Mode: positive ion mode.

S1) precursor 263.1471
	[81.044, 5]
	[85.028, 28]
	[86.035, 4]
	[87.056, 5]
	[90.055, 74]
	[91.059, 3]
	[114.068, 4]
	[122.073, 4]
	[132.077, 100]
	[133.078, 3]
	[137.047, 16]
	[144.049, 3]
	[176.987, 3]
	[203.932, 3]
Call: Fragments: 132.077 C4H10N3O2+, 90.055 C3H8NO2+, 87.056 C3H7N2O+, 85.028 C4H5O2+. Ion formula C8H19N6O4+; adduct and structure open. Likely class: Carboxylic acids and derivatives. Confidence 1.00. RT 0.4 min.

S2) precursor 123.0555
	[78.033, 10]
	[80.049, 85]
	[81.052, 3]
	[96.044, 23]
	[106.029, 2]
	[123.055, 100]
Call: Ion formula C6H7N2O+; adduct and structure open. Confidence 1.00. RT 0.4 min.

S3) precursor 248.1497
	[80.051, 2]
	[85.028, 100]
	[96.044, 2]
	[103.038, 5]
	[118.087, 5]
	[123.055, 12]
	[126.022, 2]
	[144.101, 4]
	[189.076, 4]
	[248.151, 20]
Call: Peaks explained: 144.101 C7H14NO2+, 118.087 C5H12NO2+, 103.038 C4H7O3+, 85.028 C4H5O2+. [M+H]+ of CAR 4:0;O, C11H21NO5 (rule-based lipid annotation). RT 0.4 min.

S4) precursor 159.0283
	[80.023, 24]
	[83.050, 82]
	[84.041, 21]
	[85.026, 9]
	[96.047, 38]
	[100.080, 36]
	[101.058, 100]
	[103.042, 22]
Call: No confident match or formula. RT 0.4 min.

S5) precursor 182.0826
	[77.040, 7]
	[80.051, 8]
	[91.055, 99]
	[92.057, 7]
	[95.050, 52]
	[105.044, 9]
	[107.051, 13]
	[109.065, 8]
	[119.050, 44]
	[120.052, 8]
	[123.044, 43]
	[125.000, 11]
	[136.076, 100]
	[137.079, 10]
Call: The precursor loses CH2O2 (formic acid (or H2O + CO)) to 136.076. Characteristic ions: 136.076 tyrosine immonium, 91.055 benzyl/tropylium. Putatively Tyrosine (C9H11NO3, [M+H]+): NC(Cc1ccc(O)cc1)C(=O)O Ambiguous: 3-Hydroxyphenylalanine (NC(Cc1cccc(O)c1)C(=O)O) fits too. RT 0.5 min.

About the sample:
Organism: Mus musculus
MS platform: maXis
Health: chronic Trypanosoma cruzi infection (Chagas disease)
Material: heart tissue
Title: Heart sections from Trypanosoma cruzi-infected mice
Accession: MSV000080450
